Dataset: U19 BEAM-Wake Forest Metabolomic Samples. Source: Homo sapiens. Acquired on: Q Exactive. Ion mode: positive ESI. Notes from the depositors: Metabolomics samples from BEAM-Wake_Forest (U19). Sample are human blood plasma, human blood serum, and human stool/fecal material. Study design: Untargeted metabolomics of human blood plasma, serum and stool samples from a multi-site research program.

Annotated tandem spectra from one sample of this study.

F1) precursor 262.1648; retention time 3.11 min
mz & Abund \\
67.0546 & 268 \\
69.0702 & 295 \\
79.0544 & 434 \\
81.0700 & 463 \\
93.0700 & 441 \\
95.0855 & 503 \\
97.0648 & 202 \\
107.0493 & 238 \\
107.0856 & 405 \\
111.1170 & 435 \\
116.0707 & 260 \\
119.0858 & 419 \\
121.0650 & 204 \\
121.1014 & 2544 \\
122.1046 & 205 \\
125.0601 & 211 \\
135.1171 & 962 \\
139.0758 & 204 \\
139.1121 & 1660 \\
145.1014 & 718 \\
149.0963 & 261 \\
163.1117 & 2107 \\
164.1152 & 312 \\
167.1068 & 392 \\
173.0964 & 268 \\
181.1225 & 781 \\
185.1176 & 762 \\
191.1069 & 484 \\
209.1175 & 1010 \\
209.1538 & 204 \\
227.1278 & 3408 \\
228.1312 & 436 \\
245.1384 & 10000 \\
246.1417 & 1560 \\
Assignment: Ion formula C12H24NO5+; adduct and structure open.

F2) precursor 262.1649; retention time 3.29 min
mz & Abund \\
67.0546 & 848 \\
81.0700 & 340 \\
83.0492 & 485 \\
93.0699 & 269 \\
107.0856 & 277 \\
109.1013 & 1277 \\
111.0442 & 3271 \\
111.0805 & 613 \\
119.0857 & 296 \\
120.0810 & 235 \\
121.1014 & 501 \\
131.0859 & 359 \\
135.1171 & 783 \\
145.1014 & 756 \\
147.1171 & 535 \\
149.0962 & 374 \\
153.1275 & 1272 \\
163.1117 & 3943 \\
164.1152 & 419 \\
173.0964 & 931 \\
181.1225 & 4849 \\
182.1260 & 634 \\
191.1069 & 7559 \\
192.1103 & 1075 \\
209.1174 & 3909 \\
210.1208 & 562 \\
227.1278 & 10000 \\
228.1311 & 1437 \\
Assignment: C12H24NO5+; most likely C12H20O5 as [M+NH4]+. No structure assigned.
Candidates for C12H20O5 [M+NH4]+, with the chance of each: 30% 4-Oxododecanedioic acid, O=C(O)CCCCCCCC(=O)CCC(=O)O; 4% 6-Oxododecanedioic acid, O=C(O)CCCCCC(=O)CCCCC(=O)O; 66% something else

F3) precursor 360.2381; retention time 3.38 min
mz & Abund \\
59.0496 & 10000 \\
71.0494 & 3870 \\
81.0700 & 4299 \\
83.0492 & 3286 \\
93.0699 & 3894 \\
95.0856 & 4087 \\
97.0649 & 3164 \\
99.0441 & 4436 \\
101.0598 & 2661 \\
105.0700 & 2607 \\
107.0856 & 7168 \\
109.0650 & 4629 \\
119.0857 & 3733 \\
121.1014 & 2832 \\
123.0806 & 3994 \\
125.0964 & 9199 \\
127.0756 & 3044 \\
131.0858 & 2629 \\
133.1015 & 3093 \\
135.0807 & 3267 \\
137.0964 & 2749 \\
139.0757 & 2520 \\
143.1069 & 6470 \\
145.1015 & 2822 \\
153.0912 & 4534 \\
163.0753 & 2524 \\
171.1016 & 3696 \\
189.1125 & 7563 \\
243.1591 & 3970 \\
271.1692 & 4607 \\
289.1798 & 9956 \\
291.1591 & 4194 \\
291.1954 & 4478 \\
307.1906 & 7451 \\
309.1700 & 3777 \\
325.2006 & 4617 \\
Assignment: C18H34NO6+; most likely C18H30O6 as [M+NH4]+. No structure assigned.

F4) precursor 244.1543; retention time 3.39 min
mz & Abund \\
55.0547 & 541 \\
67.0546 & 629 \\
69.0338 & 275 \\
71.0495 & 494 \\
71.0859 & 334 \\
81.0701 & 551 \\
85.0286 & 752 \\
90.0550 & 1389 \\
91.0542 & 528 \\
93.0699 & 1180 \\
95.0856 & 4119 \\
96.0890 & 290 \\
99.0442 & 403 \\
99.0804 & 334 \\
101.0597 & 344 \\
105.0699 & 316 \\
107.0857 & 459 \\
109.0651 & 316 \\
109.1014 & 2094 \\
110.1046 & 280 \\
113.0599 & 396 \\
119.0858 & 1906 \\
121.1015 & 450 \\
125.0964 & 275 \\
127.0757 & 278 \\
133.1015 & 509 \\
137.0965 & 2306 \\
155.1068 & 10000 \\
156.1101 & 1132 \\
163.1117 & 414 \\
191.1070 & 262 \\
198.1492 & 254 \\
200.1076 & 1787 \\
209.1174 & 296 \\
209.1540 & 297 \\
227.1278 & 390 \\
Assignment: Ion formula C12H22NO4+; adduct and structure open.

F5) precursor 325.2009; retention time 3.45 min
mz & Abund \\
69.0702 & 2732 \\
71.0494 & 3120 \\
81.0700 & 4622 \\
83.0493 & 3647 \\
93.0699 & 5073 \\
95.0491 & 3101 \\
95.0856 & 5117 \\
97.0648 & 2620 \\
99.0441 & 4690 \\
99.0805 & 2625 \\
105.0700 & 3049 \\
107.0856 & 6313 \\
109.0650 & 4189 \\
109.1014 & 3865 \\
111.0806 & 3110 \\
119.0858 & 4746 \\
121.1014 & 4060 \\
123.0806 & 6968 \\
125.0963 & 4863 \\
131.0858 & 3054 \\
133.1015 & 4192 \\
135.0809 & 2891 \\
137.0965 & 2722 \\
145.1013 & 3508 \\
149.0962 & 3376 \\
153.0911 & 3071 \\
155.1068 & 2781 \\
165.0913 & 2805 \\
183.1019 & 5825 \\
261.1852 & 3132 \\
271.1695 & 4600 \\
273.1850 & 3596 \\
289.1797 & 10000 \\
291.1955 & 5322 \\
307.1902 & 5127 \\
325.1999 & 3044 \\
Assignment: Ion formula C18H29O5+; adduct and structure open.

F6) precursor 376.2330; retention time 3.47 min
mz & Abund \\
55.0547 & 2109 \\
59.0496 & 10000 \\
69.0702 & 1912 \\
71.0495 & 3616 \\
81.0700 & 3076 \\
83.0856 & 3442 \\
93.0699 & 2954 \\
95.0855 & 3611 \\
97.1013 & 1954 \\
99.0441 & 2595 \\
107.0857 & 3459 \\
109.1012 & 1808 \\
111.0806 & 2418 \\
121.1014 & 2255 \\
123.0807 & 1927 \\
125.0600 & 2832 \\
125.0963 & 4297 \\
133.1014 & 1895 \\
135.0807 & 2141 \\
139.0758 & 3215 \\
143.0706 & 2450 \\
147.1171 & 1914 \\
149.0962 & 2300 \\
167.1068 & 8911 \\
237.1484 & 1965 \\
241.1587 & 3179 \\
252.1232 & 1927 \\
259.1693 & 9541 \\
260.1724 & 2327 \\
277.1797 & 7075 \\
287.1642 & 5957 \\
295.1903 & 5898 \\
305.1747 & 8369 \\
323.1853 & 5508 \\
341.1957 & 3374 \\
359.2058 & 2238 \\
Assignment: C18H34NO7+; most likely C18H30O7 as [M+NH4]+. No structure assigned.

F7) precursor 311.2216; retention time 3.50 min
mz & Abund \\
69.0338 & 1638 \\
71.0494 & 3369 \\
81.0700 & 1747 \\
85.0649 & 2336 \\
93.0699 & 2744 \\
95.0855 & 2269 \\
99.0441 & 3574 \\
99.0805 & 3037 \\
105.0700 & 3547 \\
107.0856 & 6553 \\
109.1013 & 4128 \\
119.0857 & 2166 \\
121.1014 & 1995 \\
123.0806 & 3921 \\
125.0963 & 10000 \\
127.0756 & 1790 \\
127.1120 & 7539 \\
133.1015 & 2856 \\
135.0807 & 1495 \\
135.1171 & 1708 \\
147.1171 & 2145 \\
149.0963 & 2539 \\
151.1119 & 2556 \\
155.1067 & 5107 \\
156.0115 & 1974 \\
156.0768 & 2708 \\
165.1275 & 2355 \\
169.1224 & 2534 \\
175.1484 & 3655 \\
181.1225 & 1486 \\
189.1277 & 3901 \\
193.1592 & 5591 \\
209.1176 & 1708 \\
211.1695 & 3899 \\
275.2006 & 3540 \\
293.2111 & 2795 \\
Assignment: Ion formula C18H31O4+; adduct and structure open.

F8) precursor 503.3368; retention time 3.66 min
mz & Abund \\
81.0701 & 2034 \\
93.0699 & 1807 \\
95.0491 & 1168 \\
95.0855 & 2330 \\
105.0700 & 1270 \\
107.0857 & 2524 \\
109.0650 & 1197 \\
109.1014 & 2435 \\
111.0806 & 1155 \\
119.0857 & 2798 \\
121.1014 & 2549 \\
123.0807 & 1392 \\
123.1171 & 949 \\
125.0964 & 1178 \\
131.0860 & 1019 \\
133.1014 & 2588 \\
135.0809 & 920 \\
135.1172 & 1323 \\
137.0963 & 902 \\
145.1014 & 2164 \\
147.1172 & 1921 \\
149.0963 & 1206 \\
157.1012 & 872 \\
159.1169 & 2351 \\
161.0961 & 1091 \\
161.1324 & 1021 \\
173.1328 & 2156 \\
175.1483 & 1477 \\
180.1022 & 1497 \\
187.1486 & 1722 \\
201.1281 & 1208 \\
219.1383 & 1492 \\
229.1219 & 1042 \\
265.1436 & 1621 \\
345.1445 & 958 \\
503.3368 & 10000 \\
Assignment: Ion formula C30H47O6+; adduct and structure open.

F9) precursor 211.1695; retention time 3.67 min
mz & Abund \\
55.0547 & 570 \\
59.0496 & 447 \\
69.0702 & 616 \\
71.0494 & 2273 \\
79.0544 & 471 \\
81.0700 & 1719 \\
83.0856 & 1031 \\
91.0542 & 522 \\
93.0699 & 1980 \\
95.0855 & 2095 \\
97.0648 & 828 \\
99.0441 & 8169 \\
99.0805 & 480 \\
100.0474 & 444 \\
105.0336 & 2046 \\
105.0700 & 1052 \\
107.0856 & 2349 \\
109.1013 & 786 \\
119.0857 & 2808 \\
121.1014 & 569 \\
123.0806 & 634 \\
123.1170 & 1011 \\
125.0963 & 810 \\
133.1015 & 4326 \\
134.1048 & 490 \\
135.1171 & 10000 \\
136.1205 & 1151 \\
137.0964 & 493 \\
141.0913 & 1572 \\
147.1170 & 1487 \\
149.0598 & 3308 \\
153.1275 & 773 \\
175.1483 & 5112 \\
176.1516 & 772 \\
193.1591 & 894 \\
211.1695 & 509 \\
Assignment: C13H23O2+; most likely C13H22O2 as [M+H]+. No structure assigned.

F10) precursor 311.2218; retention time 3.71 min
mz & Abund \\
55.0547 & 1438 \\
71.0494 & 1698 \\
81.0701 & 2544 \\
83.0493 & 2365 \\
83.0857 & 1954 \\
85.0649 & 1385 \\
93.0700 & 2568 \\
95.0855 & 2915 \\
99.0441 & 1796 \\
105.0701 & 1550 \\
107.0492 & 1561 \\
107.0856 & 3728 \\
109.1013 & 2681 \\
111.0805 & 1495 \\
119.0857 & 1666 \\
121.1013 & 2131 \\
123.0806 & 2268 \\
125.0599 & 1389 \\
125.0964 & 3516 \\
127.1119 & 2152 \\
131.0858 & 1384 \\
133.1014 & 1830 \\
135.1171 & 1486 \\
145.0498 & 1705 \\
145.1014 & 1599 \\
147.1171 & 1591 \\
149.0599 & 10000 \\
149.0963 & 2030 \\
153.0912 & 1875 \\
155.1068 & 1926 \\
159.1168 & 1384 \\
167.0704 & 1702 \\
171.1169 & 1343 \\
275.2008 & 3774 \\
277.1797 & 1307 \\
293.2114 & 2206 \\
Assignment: Ion formula C18H31O4+; adduct and structure open.

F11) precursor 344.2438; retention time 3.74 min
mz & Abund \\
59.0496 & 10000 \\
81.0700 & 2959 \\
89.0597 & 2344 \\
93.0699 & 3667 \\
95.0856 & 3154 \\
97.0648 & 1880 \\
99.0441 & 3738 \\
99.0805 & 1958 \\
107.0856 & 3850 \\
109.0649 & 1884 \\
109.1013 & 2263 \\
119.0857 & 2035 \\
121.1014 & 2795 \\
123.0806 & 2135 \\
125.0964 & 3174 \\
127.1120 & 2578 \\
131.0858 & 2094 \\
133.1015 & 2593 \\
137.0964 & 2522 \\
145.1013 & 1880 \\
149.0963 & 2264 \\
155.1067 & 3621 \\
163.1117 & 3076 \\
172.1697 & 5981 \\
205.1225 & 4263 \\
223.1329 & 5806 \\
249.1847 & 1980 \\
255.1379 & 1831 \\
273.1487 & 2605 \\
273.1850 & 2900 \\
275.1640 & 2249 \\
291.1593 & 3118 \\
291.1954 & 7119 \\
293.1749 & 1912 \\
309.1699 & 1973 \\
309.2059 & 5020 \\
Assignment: Ion formula C18H34NO5+; adduct and structure open.

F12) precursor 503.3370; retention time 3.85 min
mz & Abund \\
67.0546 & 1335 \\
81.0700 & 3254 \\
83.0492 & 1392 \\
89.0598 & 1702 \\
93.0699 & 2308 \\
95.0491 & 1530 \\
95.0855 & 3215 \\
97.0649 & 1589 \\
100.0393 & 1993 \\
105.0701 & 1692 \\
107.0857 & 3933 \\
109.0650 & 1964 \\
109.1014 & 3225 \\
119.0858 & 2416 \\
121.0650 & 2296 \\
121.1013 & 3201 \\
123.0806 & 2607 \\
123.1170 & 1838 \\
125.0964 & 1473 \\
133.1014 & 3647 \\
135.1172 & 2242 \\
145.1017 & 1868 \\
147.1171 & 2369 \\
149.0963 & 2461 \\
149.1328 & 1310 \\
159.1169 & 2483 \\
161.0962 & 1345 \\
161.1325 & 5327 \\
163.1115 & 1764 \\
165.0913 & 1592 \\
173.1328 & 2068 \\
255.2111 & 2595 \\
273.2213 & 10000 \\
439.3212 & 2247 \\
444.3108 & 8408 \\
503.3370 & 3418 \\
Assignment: Ion formula C30H47O6+; adduct and structure open.
